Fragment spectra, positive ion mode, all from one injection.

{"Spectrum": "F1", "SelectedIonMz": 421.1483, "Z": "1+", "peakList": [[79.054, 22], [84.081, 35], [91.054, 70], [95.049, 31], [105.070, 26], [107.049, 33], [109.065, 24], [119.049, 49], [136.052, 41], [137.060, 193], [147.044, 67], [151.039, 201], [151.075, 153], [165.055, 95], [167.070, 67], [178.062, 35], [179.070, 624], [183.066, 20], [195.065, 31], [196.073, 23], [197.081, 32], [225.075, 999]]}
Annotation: Ion formula C21H25O9+; adduct and structure open. Estimated probability 0.99. RT = 4.6 min.
Fragment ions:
  91.054: C7H7+
  119.049: C8H7O+
  137.060: C8H9O2+
  147.044: C9H7O2+
  151.039: C8H7O3+
  151.075: C9H11O2+
  165.055: C9H9O3+
  167.070: C9H11O3+
  179.070: C10H11O3+
  225.075: C11H13O5+ (C10H12O4 lost)

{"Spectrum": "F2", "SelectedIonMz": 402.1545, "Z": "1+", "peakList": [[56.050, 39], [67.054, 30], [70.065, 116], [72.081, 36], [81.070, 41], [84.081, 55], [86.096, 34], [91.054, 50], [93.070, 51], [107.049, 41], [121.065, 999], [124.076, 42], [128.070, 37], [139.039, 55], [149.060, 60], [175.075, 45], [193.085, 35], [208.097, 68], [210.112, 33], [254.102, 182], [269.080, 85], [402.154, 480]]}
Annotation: Best ion formula, uncertain: C21H24NO7+. Estimated probability 0.53. RT = 4.5 min.
Fragment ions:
  70.065: C4H8N+
  81.070: C6H9+
  84.081: C5H10N+
  91.054: C7H7+
  93.070: C7H9+
  107.049: C7H7O+
  121.065: C8H9O+
  124.076: C7H10NO+
  139.039: C7H7O3+
  149.060: C9H9O2+
  175.075: C11H11O2+
  208.097: C11H14NO3+ (C10H10O4 lost)
  254.102: C12H16NO5+ (C9H8O2 lost)
  269.080: C16H13O4+ (C5H11NO3 lost)
  402.154: C21H24NO7+ (precursor)

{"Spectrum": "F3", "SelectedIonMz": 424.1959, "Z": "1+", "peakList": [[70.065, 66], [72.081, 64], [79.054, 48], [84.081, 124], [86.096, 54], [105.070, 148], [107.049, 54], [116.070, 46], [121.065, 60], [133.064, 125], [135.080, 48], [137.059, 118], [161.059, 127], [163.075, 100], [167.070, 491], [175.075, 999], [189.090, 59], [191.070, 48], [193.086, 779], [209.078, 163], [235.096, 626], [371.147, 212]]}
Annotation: Likely formula C21H26O8 ([M+NH4]+, ion C21H30NO8+). Estimated probability 0.97. RT = 4.5 min.
Fragment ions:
  79.054: C6H7+
  105.070: C8H9+
  107.049: C7H7O+
  121.065: C8H9O+
  133.064: C9H9O+
  135.080: C9H11O+
  137.059: C8H9O2+
  161.059: C10H9O2+
  163.075: C10H11O2+
  167.070: C9H11O3+
  175.075: C11H11O2+
  189.090: C12H13O2+
  191.070: C11H11O3+
  193.086: C11H13O3+
  235.096: C13H15O4+ (C8H15NO4 lost)
  371.147: C21H23O6+ (2 H2O + NH3 lost)

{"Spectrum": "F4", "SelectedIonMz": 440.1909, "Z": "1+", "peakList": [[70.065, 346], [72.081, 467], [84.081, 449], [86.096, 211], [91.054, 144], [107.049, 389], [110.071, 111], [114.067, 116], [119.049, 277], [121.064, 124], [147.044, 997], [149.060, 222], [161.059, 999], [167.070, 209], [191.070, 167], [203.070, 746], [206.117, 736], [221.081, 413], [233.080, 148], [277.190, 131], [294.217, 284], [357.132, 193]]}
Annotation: Ion formula C21H30NO9+; adduct and structure open. Estimated probability 0.99. RT = 4.2 min.
Fragment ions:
  91.054: C7H7+
  107.049: C7H7O+
  119.049: C8H7O+
  121.064: C8H9O+
  147.044: C9H7O2+
  149.060: C9H9O2+
  161.059: C10H9O2+
  167.070: C9H11O3+
  191.070: C11H11O3+
  203.070: C12H11O3+
  206.117: C12H16NO2+
  221.081: C12H13O4+
  233.080: C13H13O4+
  294.217: C18H30O3+•
  357.132: C20H21O6+ (CH9NO3 lost)

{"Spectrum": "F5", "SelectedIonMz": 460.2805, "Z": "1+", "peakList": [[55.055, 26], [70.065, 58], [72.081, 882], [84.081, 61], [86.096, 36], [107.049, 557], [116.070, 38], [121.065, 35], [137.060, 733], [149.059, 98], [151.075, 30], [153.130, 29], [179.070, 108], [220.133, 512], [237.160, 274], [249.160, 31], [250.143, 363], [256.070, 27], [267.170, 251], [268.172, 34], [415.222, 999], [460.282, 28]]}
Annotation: Ion formula C25H38N3O5+; adduct and structure open. This ion alone may not settle the call. Estimated probability 0.93. RT = 4.4 min.
Fragment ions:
  70.065: C4H8N+
  72.081: C4H10N+
  84.081: C5H10N+
  107.049: C7H7O+
  137.060: C8H9O2+
  149.059: C9H9O2+
  179.070: C10H11O3+
  220.133: C13H18NO2+
  237.160: C13H21N2O2+
  250.143: C14H20NO3+
  267.170: C14H23N2O3+ (C11H15NO2 lost)
  415.222: C23H31N2O5+ (C2H7N lost)
  460.282: C25H38N3O5+ (precursor)

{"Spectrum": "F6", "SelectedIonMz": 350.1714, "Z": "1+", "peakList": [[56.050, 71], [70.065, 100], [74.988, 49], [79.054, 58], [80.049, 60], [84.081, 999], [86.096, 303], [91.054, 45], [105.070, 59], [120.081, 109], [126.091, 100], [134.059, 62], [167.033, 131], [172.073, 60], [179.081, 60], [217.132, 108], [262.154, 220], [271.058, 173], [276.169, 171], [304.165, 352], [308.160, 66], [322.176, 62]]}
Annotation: Ion formula C17H24N3O5+; adduct and structure open. Likely class: Carboxylic acids and derivatives. Estimated probability 0.94. RT = 4.2 min.
Fragment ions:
  56.050: C3H6N+
  70.065: C4H8N+
  79.054: C6H7+
  80.049: C5H6N+
  84.081: C5H10N+
  86.096: C5H12N+
  91.054: C7H7+
  105.070: C8H9+
  120.081: C8H10N+
  126.091: C7H12NO+
  134.059: C8H8NO+
  167.033: C8H7O4+ (C9H17N3O lost)
  179.081: C9H11N2O2+ (C8H13NO3 lost)
  217.132: C13H17N2O+ (C4H7NO4 lost)
  262.154: C14H20N3O2+ (C3H4O3 lost)
  276.169: C15H22N3O2+ (C2H2O3 lost)
  304.165: C16H22N3O3+ (CH2O2 lost)
  308.160: C15H22N3O4+ (C2H2O lost)
  322.176: C16H24N3O4+ (CO lost)

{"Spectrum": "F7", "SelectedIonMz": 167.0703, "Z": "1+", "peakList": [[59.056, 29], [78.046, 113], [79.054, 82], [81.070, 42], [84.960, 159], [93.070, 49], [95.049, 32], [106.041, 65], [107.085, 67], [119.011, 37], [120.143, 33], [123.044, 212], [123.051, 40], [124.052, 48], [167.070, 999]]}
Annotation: Ion formula C9H11O3+; adduct and structure open. Estimated probability 1.00. RT = 4.9 min.
Fragment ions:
  78.046: C6H6+•
  79.054: C6H7+ (C3H4O3 lost)
  81.070: C6H9+ (C3H2O3 lost)
  93.070: C7H9+ (C2H2O3 lost)
  95.049: C6H7O+ (C3H4O2 lost)
  106.041: C7H6O+•
  123.044: C7H7O2+ (C2H4O lost)
  124.052: C7H8O2+•
  167.070: C9H11O3+ (precursor)

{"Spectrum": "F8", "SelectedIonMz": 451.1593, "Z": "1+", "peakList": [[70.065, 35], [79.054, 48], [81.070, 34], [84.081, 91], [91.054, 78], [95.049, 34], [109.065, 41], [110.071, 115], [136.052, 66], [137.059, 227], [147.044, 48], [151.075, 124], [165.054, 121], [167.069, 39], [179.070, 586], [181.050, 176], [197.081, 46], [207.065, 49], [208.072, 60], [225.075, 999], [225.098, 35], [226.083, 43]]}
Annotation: Ion formula C22H27O10+; adduct and structure open. Estimated probability 0.99. RT = 4.6 min.
Fragment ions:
  79.054: C6H7+
  91.054: C7H7+
  109.065: C7H9O+
  137.059: C8H9O2+
  147.044: C9H7O2+
  151.075: C9H11O2+
  165.054: C9H9O3+
  179.070: C10H11O3+
  181.050: C9H9O4+
  197.081: C10H13O4+
  207.065: C11H11O4+
  225.075: C11H13O5+

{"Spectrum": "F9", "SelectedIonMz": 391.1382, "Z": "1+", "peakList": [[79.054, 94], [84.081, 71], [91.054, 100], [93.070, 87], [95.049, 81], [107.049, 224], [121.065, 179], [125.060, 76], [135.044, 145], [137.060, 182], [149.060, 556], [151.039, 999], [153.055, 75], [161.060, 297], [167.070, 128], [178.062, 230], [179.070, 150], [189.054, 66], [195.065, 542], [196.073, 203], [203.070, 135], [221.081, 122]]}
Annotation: Likely formula C20H22O8 ([M+H]+, ion C20H23O8+). Estimated probability 0.81. RT = 4.5 min.
Fragment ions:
  79.054: C6H7+
  91.054: C7H7+
  93.070: C7H9+
  95.049: C6H7O+
  107.049: C7H7O+
  121.065: C8H9O+
  125.060: C7H9O2+
  135.044: C8H7O2+
  137.060: C8H9O2+
  149.060: C9H9O2+
  151.039: C8H7O3+
  153.055: C8H9O3+
  161.060: C10H9O2+
  167.070: C9H11O3+
  178.062: C10H10O3+•
  179.070: C10H11O3+
  189.054: C11H9O3+
  195.065: C10H11O4+ (C10H12O4 lost)
  196.073: C10H12O4+•
  203.070: C12H11O3+ (C8H12O5 lost)
  221.081: C12H13O4+ (C8H10O4 lost)

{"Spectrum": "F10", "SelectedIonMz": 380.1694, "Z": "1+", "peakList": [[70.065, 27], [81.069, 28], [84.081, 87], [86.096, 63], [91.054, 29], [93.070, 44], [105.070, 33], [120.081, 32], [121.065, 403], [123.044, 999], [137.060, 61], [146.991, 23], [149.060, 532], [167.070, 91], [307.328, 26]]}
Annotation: Likely formula C19H22O7 ([M+NH4]+, ion C19H26NO7+). Estimated probability 0.95. RT = 4.4 min.
Fragment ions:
  93.070: C7H9+
  121.065: C8H9O+
  123.044: C7H7O2+
  137.060: C8H9O2+
  149.060: C9H9O2+
  167.070: C9H11O3+

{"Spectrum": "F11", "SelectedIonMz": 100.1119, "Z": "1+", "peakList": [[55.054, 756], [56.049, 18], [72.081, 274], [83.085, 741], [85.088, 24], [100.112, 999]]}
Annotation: Ion formula C6H14N+; adduct and structure open. Likely class: Organonitrogen compounds. Estimated probability 1.00. RT = 9.4 min.
Fragment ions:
  55.054: C4H7+ (C2H7N lost)
  72.081: C4H10N+ (C2H4 lost)
  83.085: C6H11+ (NH3 lost)
  100.112: C6H14N+ (precursor)

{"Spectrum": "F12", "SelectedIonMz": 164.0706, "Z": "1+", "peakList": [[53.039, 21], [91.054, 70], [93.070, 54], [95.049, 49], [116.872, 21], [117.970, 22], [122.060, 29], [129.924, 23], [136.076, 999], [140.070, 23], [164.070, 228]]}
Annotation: Ion formula C9H10NO2+; adduct and structure open. Estimated probability 0.99. RT = 4.4 min.
Fragment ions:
  91.054: C7H7+ (C2H3NO2 lost)
  93.070: C7H9+ (C2HNO2 lost)
  95.049: C6H7O+ (C3H3NO lost)
  136.076: C8H10NO+ (CO lost)
  164.070: C9H10NO2+ (precursor)

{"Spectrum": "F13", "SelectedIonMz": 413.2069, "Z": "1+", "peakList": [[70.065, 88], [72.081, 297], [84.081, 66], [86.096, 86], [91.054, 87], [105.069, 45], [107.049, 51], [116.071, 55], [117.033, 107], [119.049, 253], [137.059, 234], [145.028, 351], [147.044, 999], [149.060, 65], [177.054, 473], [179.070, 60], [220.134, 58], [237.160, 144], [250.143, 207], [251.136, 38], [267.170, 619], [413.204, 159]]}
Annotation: Likely formula C23H28N2O5 ([M+H]+, ion C23H29N2O5+). Likely class: Cinnamic acids and derivatives. Estimated probability 0.95. RT = 4.5 min.
Fragment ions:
  70.065: C4H8N+
  72.081: C4H10N+
  84.081: C5H10N+
  86.096: C5H12N+
  91.054: C7H7+
  105.069: C8H9+
  107.049: C7H7O+
  116.071: C5H10NO2+
  117.033: C8H5O+
  119.049: C8H7O+
  137.059: C8H9O2+
  145.028: C9H5O2+
  147.044: C9H7O2+
  149.060: C9H9O2+
  177.054: C10H9O3+
  179.070: C10H11O3+
  220.134: C13H18NO2+ (C10H11NO3 lost)
  237.160: C13H21N2O2+ (C10H8O3 lost)
  250.143: C14H20NO3+ (C9H9NO2 lost)
  267.170: C14H23N2O3+ (C9H6O2 lost)
  413.204: C23H29N2O5+ (precursor)
Ranked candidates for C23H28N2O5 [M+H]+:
  COc1cc(C=CC(=O)NCCCCNC(=O)CCc2ccc(O)cc2)ccc1O (in silico), p=0.16
  other, p=0.84

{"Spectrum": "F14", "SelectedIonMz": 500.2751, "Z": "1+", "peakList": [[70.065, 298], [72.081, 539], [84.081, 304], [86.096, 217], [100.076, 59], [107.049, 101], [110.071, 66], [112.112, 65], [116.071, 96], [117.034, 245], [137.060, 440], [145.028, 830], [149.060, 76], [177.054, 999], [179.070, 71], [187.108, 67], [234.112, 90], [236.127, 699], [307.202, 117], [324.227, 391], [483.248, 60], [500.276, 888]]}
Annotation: Likely formula C27H37N3O6 ([M+H]+, ion C27H38N3O6+). Estimated probability 0.98. RT = 4.0 min.
Fragment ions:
  70.065: C4H8N+
  72.081: C4H10N+
  84.081: C5H10N+
  86.096: C5H12N+
  100.076: C5H10NO+
  107.049: C7H7O+
  110.071: C5H8N3+
  112.112: C7H14N+
  116.071: C5H10NO2+
  117.034: C8H5O+
  137.060: C8H9O2+
  145.028: C9H5O2+
  149.060: C9H9O2+
  177.054: C10H9O3+
  179.070: C10H11O3+
  187.108: C8H15N2O3+
  234.112: C13H16NO3+
  236.127: C13H18NO3+
  307.202: C17H27N2O3+ (C10H11NO3 lost)
  324.227: C17H30N3O3+ (C10H8O3 lost)
  483.248: C27H35N2O6+ (NH3 lost)
  500.276: C27H38N3O6+ (precursor)
Ranked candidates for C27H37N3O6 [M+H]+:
  COc1cc(C=CC(=O)NCCCCNCCCNC(=O)CCc2ccc(O)c(OC)c2)ccc1O (in silico), p=0.07
  COc1cc(C=CC(=O)N(CCCCN)CCCNC(=O)CCc2ccc(O)c(OC)c2)ccc1O (in silico), p=0.04
  other, p=0.89

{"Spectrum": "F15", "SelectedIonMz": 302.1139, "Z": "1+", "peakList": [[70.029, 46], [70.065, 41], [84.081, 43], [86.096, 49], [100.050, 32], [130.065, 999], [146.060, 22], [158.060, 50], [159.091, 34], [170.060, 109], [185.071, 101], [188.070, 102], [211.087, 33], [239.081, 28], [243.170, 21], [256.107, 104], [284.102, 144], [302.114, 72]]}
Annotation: Best ion formula, uncertain: C15H16N3O4+. This ion alone may not settle the call. Estimated probability 0.75. RT = 3.5 min.
Fragment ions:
  70.029: C3H4NO+
  70.065: C4H8N+
  84.081: C5H10N+
  130.065: C9H8N+ (C6H8N2O4 lost)
  158.060: C10H8NO+ (C5H8N2O3 lost)
  170.060: C11H8NO+ (C4H8N2O3 lost)
  185.071: C11H9N2O+ (C4H7NO3 lost)
  188.070: C11H10NO2+ (C4H6N2O2 lost)
  256.107: C14H14N3O2+ (CH2O2 lost)
  284.102: C15H14N3O3+ (H2O lost)
  302.114: C15H16N3O4+ (precursor)

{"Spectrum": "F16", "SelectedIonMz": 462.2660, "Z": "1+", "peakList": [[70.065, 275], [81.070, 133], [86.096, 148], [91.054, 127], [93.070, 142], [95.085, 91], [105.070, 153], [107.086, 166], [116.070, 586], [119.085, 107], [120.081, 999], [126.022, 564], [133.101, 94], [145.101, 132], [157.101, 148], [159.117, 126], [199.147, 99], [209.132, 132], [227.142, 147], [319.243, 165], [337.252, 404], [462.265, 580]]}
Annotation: The ion is best explained as C26H40NO4S+. RT = 5.3 min.
Fragment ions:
  70.065: C4H8N+
  81.070: C6H9+
  86.096: C5H12N+
  91.054: C7H7+
  93.070: C7H9+
  95.085: C7H11+
  105.070: C8H9+
  107.086: C8H11+
  116.070: C5H10NO2+
  119.085: C9H11+
  120.081: C8H10N+
  126.022: C2H8NO3S+
  133.101: C10H13+
  145.101: C11H13+
  157.101: C12H13+
  159.117: C12H15+
  199.147: C15H19+
  209.132: C16H17+
  227.142: C16H19O+
  319.243: C24H31+ (C2H9NO4S lost)
  337.252: C24H33O+ (C2H7NO3S lost)
  462.265: C26H40NO4S+ (precursor)

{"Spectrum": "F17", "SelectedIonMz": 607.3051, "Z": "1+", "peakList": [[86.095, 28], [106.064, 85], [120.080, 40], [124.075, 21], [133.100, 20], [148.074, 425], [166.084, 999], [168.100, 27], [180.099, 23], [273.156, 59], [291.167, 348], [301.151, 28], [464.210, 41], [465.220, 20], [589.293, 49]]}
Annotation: Level 4: C30H36F2N10O2 | [M+H]+. RT = 5.5 min.
Fragment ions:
  106.064: C7H8N+
  273.156: C12H17N8+
  464.210: C23H24F2N9+ (C7H13NO2 lost)
  589.293: C30H35F2N10O+ (H2O lost)

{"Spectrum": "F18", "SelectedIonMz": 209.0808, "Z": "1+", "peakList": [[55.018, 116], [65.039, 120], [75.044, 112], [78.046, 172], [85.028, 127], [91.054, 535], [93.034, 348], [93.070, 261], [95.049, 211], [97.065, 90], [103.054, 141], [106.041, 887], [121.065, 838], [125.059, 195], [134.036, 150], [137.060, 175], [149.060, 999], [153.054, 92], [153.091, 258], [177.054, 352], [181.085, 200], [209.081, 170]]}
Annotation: Ion formula C11H13O4+; adduct and structure open. Estimated probability 1.00. RT = 4.5 min.
Fragment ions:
  55.018: C3H3O+ (C8H10O3 lost)
  65.039: C5H5+ (C6H8O4 lost)
  75.044: C3H7O2+ (C8H6O2 lost)
  78.046: C6H6+•
  85.028: C4H5O2+ (C7H8O2 lost)
  91.054: C7H7+ (C4H6O4 lost)
  93.034: C6H5O+ (C5H8O3 lost)
  93.070: C7H9+ (C4H4O4 lost)
  95.049: C6H7O+ (C5H6O3 lost)
  97.065: C6H9O+ (C5H4O3 lost)
  103.054: C8H7+ (C3H6O4 lost)
  106.041: C7H6O+•
  121.065: C8H9O+ (C3H4O3 lost)
  125.059: C7H9O2+ (C4H4O2 lost)
  134.036: C8H6O2+•
  137.060: C8H9O2+ (C3H4O2 lost)
  149.060: C9H9O2+ (C2H4O2 lost)
  153.054: C8H9O3+ (C3H4O lost)
  153.091: C9H13O2+ (C2O2 lost)
  177.054: C10H9O3+ (CH4O lost)
  181.085: C10H13O3+ (CO lost)
  209.081: C11H13O4+ (precursor)

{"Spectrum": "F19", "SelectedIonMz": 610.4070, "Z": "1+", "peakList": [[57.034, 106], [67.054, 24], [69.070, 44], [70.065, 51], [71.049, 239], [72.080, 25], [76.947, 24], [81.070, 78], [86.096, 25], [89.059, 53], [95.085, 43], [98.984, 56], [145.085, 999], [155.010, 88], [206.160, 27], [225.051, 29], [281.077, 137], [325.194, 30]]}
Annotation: Ion formula C30H61NO9P+; adduct and structure open. Likely class: Glycerophospholipids. Estimated probability 0.94. RT = 8.8 min.
Fragment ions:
  57.034: C3H5O+
  69.070: C5H9+
  70.065: C4H8N+
  71.049: C4H7O+
  81.070: C6H9+
  89.059: C4H9O2+
  95.085: C7H11+
  98.984: H4O4P+
  145.085: C7H13O3+
  155.010: C3H8O5P+
  281.077: C10H18O7P+

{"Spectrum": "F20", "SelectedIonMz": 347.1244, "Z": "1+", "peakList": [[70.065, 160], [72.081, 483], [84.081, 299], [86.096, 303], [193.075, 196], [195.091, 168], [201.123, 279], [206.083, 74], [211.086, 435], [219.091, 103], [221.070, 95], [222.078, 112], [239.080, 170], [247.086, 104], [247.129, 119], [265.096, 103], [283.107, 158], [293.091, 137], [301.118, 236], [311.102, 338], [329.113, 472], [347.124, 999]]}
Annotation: Likely formula C17H18N2O6 ([M+H]+, ion C17H19N2O6+). Estimated probability 0.87. RT = 3.5 min.
Fragment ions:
  70.065: C4H8N+
  72.081: C4H10N+
  84.081: C5H10N+
  86.096: C5H12N+
  193.075: C13H9N2+ (C4H10O6 lost)
  195.091: C13H11N2+ (C4H8O6 lost)
  206.083: C14H10N2+•
  211.086: C13H11N2O+ (C4H8O5 lost)
  219.091: C15H11N2+ (C2H8O6 lost)
  221.070: C14H9N2O+ (C3H10O5 lost)
  222.078: C14H10N2O+•
  239.080: C14H11N2O2+ (C3H8O4 lost)
  247.086: C16H11N2O+ (CH8O5 lost)
  265.096: C16H13N2O2+ (CH6O4 lost)
  283.107: C16H15N2O3+ (CH2O2 + H2O lost)
  293.091: C17H13N2O3+ (3 H2O lost)
  301.118: C16H17N2O4+ (CH2O2 lost)
  311.102: C17H15N2O4+ (2 H2O lost)
  329.113: C17H17N2O5+ (H2O lost)
  347.124: C17H19N2O6+ (precursor)
Ranked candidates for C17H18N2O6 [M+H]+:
  O=C(O)c1cc2c([nH]c3ccccc32)c(C(O)CC(O)C(O)CO)n1 (in silico), p=0.18
  other, p=0.82

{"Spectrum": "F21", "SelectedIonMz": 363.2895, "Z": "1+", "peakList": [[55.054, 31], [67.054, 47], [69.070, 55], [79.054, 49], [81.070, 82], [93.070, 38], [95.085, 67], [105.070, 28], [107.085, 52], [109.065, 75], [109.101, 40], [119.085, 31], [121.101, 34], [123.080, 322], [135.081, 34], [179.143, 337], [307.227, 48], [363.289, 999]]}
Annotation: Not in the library, but it fragments like FA 20:3 offset by +56.0262 = +C3H4O. Formula C23H38O3, [M+H]+. The link is tentative. RT = 8.5 min.
Fragment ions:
  55.054: C4H7+
  67.054: C5H7+
  69.070: C5H9+
  79.054: C6H7+
  81.070: C6H9+
  93.070: C7H9+
  95.085: C7H11+
  105.070: C8H9+
  107.085: C8H11+
  109.101: C8H13+
  119.085: C9H11+
  121.101: C9H13+
  123.080: C8H11O+
  135.081: C9H11O+
  179.143: C12H19O+ (C11H20O2 lost)
  363.289: C23H39O3+ (precursor)

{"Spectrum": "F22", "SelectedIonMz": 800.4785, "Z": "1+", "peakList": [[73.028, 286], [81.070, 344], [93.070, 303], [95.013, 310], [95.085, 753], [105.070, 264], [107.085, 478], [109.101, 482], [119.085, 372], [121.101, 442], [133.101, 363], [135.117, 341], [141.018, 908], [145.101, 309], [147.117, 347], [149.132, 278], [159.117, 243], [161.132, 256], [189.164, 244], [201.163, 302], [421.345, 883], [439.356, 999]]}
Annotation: Likely formula C41H66O14 ([M+NH4]+, ion C41H70NO14+). Estimated probability 0.99. RT = 4.9 min.
Fragment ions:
  73.028: C3H5O2+
  81.070: C6H9+
  93.070: C7H9+
  95.013: C5H3O2+
  95.085: C7H11+
  105.070: C8H9+
  107.085: C8H11+
  109.101: C8H13+
  119.085: C9H11+
  121.101: C9H13+
  133.101: C10H13+
  135.117: C10H15+
  141.018: C6H5O4+
  145.101: C11H13+
  147.117: C11H15+
  149.132: C11H17+
  159.117: C12H15+
  161.132: C12H17+
  189.164: C14H21+
  201.163: C15H21+
  421.345: C30H45O+
  439.356: C30H47O2+

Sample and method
Species: Mus musculus
MS platform: Q Exactive
Run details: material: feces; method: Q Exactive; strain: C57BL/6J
Dataset: Hyperglycemic Gut Antibiotic Resilience
